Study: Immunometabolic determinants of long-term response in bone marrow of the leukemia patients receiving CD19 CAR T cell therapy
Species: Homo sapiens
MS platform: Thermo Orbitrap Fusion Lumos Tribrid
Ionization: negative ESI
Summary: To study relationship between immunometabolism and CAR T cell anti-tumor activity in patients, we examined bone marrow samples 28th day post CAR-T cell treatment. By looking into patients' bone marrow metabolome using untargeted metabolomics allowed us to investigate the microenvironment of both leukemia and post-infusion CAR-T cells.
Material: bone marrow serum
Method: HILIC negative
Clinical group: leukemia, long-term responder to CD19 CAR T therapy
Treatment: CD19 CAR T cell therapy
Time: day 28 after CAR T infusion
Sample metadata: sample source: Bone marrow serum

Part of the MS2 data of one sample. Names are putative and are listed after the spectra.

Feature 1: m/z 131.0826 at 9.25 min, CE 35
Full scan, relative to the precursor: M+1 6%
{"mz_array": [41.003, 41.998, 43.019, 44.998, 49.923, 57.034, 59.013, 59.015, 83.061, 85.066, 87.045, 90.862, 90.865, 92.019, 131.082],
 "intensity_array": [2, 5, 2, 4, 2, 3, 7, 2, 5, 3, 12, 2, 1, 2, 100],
 "label": ["C2HO- loss of C3H10N2O", "CNO- loss of C4H11NO", "C2H3O- loss of C3H8N2O", "CHO2- loss of C4H10N2", "", "C3H5O- loss of C2H6N2O", "C2H3O2- loss of C3H8N2", "", "C4H7N2- loss of CH4O2", "", "C4H7O2- loss of CH4N2", "", "", "", "C5H11N2O2- (precursor)"]}
Feature 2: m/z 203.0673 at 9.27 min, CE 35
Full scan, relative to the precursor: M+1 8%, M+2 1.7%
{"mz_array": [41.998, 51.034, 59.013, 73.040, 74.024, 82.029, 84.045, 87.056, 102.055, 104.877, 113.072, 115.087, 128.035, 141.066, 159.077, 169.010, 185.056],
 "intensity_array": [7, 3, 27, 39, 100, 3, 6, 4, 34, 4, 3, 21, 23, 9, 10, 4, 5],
 "label": ["CNO-", "", "C2H3O2-", "C2H5N2O-", "C2H4NO2-", "", "C4H6NO-", "C3H7N2O-", "C4H8NO2-", "", "", "C5H11N2O- loss of C2O4", "C5H6NO3- loss of C2H5NO2", "C6H9N2O2- loss of CH2O3", "C6H11N2O3- loss of CO2", "", "C7H9N2O4- loss of H2O"]}
Feature 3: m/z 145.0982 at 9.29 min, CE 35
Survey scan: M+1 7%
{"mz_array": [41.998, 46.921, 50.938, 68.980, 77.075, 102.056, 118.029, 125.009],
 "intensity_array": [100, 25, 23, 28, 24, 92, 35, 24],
 "label": ["CNO-", "", "", "", "", "C4H8NO2- loss of C2H5N", "", ""]}
Feature 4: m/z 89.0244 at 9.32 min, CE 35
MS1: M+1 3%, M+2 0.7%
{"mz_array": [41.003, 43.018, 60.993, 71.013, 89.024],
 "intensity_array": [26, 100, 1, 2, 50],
 "label": ["C2HO- loss of CH4O2", "C2H3O- loss of CH2O2", "", "", "C3H5O3- (precursor)"]}
Feature 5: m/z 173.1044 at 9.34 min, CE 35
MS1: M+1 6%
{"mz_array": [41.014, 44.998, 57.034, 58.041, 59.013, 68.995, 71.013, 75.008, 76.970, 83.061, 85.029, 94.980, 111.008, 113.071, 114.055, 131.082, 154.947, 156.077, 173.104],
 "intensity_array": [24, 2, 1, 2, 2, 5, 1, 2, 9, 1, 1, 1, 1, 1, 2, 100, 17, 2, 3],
 "label": ["", "", "", "", "", "", "", "", "", "", "", "", "", "", "", "C5H11N2O2- loss of CH2N2", "", "", "C6H13N4O2- (precursor)"]}
Feature 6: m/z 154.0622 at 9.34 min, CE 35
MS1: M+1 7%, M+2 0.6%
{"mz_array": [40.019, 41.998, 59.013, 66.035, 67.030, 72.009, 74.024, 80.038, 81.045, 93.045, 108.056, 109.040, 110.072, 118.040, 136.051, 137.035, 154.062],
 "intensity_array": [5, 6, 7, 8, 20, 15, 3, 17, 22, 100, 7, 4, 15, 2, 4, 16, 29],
 "label": ["", "", "", "C4H4N- loss of C2H4N2O2", "C3H3N2- loss of C3H5NO2", "C2H2NO2- loss of C4H6N2", "C2H4NO2- glycinate", "C4H4N2-•", "C4H5N2- from *Cc1cnc[nH]1", "C5H5N2- loss of CH3NO2", "C5H6N3- loss of CH2O2", "C5H5N2O- loss of CH3NO", "C5H8N3- loss of CO2", "C6H4N3- loss of 2 H2O", "C6H6N3O- loss of H2O", "C6H5N2O2- loss of NH3", "C6H8N3O2- (precursor)"]}
Feature 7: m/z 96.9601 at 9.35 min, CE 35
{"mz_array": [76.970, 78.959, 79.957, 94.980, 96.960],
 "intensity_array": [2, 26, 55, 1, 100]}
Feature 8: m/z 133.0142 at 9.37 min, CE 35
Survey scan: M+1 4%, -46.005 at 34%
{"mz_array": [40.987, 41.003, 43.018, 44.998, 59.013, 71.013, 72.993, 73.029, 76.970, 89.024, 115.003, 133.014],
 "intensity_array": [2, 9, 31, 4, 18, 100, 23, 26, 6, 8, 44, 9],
 "label": ["", "C2HO- loss of C2H4O4", "C2H3O- loss of C2H2O4", "CHO2- loss of C3H4O3", "C2H3O2- acetate or sugar cross-ring ion", "C3H3O2- loss of CH2O3", "C2HO3- loss of C2H4O2", "", "", "C3H5O3- loss of CO2", "C4H3O4- loss of H2O", "C4H5O5- (precursor)"]}
Feature 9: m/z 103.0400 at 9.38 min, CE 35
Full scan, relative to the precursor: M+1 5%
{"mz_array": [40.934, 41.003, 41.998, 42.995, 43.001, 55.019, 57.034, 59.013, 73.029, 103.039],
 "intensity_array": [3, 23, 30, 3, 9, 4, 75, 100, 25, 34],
 "label": ["", "C2HO- loss of C2H6O2", "", "", "", "", "C3H5O- loss of CH2O2", "C2H3O2- loss of C2H4O", "C3H5O2- loss of CH2O", "C4H7O3- (precursor)"]}
Feature 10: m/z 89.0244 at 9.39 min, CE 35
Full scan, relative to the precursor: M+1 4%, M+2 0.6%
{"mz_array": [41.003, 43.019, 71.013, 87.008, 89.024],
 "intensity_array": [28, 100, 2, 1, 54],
 "label": ["C2HO- loss of CH4O2", "C2H3O- loss of CH2O2", "", "", "C3H5O3- (precursor)"]}
Feature 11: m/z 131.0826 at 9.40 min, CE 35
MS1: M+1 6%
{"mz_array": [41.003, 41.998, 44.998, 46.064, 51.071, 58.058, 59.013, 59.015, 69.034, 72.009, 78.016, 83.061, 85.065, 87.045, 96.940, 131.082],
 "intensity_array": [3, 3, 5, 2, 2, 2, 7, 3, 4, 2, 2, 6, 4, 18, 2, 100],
 "label": ["C2HO- loss of C3H10N2O", "CNO- loss of C4H11NO", "CHO2- loss of C4H10N2", "", "", "", "C2H3O2- loss of C3H8N2", "", "C4H5O- loss of CH6N2O", "C2H2NO2- loss of C3H9N", "", "C4H7N2- loss of CH4O2", "", "C4H7O2- loss of CH4N2", "", "C5H11N2O2- (precursor)"]}
Feature 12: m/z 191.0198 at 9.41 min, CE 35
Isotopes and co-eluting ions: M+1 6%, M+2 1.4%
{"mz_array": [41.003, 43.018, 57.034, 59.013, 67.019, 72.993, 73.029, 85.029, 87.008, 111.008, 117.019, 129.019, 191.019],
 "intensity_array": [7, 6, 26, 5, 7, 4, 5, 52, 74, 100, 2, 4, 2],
 "label": ["C2HO-", "C2H3O-", "C3H5O-", "C2H3O2- acetate or sugar cross-ring ion", "C4H3O-", "", "", "C4H5O2-", "C3H3O3-", "C5H3O3- loss of CH4O4", "", "C5H5O4- loss of CH2O3", "C6H7O7- (precursor)"]}
Feature 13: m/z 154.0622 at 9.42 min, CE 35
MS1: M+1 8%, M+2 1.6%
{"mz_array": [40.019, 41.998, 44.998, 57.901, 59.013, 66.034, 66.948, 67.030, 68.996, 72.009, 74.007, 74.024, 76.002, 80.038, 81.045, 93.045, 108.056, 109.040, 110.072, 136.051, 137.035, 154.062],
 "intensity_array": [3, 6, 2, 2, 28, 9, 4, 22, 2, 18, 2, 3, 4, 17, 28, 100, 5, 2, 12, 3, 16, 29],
 "label": ["", "", "", "", "", "C4H4N- loss of C2H4N2O2", "", "C3H3N2- loss of C3H5NO2", "", "C2H2NO2- loss of C4H6N2", "", "C2H4NO2- glycinate", "", "C4H4N2-•", "C4H5N2- from *Cc1cnc[nH]1", "C5H5N2- loss of CH3NO2", "C5H6N3- loss of CH2O2", "C5H5N2O- loss of CH3NO", "C5H8N3- loss of CO2", "C6H6N3O- loss of H2O", "C6H5N2O2- loss of NH3", "C6H8N3O2- (precursor)"]}
Feature 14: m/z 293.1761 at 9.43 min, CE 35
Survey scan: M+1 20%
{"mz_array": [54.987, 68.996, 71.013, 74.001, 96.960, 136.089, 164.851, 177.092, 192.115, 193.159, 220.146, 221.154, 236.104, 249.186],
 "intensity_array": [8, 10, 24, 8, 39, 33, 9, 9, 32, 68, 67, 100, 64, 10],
 "label": ["", "", "C3H3O2-", "", "", "C9H12O-•", "", "C11H13O2-", "C12H16O2-•", "C13H21O-", "C14H20O2-•", "C14H21O2- loss of C3H4O2", "C13H16O4-•", ""]}
Feature 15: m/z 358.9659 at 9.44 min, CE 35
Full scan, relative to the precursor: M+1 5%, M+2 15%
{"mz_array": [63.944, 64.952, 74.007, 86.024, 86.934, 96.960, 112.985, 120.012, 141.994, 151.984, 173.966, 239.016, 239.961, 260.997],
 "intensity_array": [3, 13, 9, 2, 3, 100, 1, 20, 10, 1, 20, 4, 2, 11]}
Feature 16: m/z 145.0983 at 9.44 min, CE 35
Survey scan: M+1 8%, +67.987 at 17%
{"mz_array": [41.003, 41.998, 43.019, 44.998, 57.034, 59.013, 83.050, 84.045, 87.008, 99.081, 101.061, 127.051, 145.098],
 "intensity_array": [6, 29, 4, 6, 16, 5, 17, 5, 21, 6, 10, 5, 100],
 "label": ["C2HO-", "CNO-", "C2H3O-", "CHO2-", "C3H5O- loss of C3H8N2O", "C2H3O2- loss of C4H10N2", "C5H7O- loss of CH6N2O", "C4H6NO- loss of C2H7NO", "", "", "C5H9O2- loss of CH4N2", "", "C6H13N2O2- (precursor)"]}
Feature 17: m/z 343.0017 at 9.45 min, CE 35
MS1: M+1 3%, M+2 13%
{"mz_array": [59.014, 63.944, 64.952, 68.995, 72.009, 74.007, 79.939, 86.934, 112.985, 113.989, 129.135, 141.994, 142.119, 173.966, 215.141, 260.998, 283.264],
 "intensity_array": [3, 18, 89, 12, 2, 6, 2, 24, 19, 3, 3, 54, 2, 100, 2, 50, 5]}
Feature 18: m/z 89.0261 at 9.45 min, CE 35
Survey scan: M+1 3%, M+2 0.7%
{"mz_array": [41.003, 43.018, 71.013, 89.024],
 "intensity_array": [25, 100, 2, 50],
 "label": ["C2HO- loss of CH4O2", "C2H3O- loss of CH2O2", "", "C3H5O3- (precursor)"]}
Feature 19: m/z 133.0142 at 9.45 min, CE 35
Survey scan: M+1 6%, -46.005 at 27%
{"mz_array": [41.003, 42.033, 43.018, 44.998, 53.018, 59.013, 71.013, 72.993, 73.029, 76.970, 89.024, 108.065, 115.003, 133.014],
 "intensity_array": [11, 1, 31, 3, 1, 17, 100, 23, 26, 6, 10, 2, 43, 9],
 "label": ["C2HO- loss of C2H4O4", "", "C2H3O- loss of C2H2O4", "CHO2- loss of C3H4O3", "", "C2H3O2- acetate or sugar cross-ring ion", "C3H3O2- loss of CH2O3", "C2HO3- loss of C2H4O2", "", "", "C3H5O3- loss of CO2", "", "C4H3O4- loss of H2O", "C4H5O5- (precursor)"]}
Feature 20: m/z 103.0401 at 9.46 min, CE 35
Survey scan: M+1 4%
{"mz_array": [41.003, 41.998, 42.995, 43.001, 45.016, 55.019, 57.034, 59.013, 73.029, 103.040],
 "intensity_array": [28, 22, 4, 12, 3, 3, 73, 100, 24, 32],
 "label": ["C2HO- loss of C2H6O2", "", "", "", "", "", "C3H5O- loss of CH2O2", "C2H3O2- loss of C2H4O", "C3H5O2- loss of CH2O", "C4H7O3- (precursor)"]}
Feature 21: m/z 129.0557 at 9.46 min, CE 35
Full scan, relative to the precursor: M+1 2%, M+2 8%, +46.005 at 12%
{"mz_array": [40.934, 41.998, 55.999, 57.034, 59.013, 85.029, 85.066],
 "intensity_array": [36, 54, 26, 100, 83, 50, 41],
 "label": ["", "", "", "C3H5O- loss of C3H4O2", "C2H3O2- loss of C4H6O", "C4H5O2- loss of C2H4O", "C5H9O- loss of CO2"]}
Feature 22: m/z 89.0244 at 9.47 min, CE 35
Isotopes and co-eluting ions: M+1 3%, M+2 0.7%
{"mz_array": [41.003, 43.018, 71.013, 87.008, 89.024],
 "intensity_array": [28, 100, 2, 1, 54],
 "label": ["C2HO- loss of CH4O2", "C2H3O- loss of CH2O2", "", "", "C3H5O3- (precursor)"]}
Feature 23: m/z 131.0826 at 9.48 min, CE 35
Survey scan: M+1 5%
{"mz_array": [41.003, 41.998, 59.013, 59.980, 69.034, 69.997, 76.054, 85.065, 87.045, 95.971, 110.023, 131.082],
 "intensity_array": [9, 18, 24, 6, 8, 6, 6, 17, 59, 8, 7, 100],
 "label": ["C2HO- loss of C3H10N2O", "CNO- loss of C4H11NO", "C2H3O2- loss of C3H8N2", "", "C4H5O- loss of CH6N2O", "", "", "", "C4H7O2- loss of CH4N2", "", "", "C5H11N2O2- (precursor)"]}
Feature 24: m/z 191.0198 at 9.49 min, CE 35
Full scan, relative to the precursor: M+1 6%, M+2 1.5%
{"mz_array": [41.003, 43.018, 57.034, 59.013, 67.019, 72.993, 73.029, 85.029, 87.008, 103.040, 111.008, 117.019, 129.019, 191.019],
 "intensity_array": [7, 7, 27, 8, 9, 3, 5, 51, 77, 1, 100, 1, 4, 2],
 "label": ["C2HO-", "C2H3O-", "C3H5O-", "C2H3O2- acetate or sugar cross-ring ion", "C4H3O-", "", "", "C4H5O2-", "C3H3O3-", "C4H7O3- loss of C2O4", "C5H3O3- loss of CH4O4", "", "C5H5O4- loss of CH2O3", "C6H7O7- (precursor)"]}
Feature 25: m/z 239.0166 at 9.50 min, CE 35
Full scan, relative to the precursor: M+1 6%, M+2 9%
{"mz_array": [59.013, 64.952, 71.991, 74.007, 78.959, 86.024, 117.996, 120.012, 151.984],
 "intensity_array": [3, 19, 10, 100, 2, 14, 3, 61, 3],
 "label": ["", "HS2-", "C2H2NS-", "C2H4NS-", "", "C3H4NO2-", "C3H4NO2S-", "C3H6NO2S-", "C3H6NO2S2- loss of C3H5NO2"]}

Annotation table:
1 (131.0826): Ion formula C5H11N2O2-; adduct and structure open.
2 (203.0673): Ion formula C7H11N2O5-; adduct and structure open. Class: Carboxylic acids and derivatives.
3 (145.0982): Ion formula C6H13N2O2-; adduct and structure open.
4 (89.0244): Ion formula C3H5O3-; adduct and structure open.
5 (173.1044): Ion formula C6H13N4O2-; adduct and structure open. Class: Carboxylic acids and derivatives.
6 (154.0622): histidine, C6H9N3O2, [M-H]-, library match (level 2). SMILES NC(Cc1cnc[nH]1)C(=O)O
7 (96.9601): Ion formula HO4S-; adduct and structure open. Possibly formed in the source.
8 (133.0142): [M-H]- of Malic acid (C4H6O5); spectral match. O=C(O)CC(O)C(=O)O
9 (103.0400): Ion formula C4H7O3-; adduct and structure open.
10 (89.0244): Ion formula C3H5O3-; adduct and structure open. Possibly formed in the source.
11 (131.0826): Ion formula C5H11N2O2-; adduct and structure open.
12 (191.0198): C6H8O7, seen as [M-H]-. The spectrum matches Citric acid, O=C(O)CC(O)(CC(=O)O)C(=O)O (MSI level 2).
13 (154.0622): C6H9N3O2, seen as [M-H]-. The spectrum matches histidine, NC(Cc1cnc[nH]1)C(=O)O (MSI level 2).
14 (293.1761): Ion formula C17H25O4-; adduct and structure open. Class: Prenol lipids.
15 (358.9659): No annotation.
16 (145.0983): Ion formula C6H13N2O2-; adduct and structure open.
17 (343.0017): Unknown.
18 (89.0261): Ion formula C3H5O3-; adduct and structure open.
19 (133.0142): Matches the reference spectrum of Malic acid. Formula C4H6O5, ion [M-H]-, structure O=C(O)CC(O)C(=O)O.
20 (103.0401): Ion formula C4H7O3-; adduct and structure open.
21 (129.0557): Ion formula C6H9O3-; adduct and structure open.
22 (89.0244): Ion formula C3H5O3-; adduct and structure open. Possibly formed in the source.
23 (131.0826): Ion formula C5H11N2O2-; adduct and structure open.
24 (191.0198): Citric acid, C6H8O7, [M-H]-, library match (level 2). SMILES O=C(O)CC(O)(CC(=O)O)C(=O)O
25 (239.0166): Cystine, C6H12N2O4S2, [M-H]-, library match (level 2). SMILES NC(CSSCC(N)C(=O)O)C(=O)O
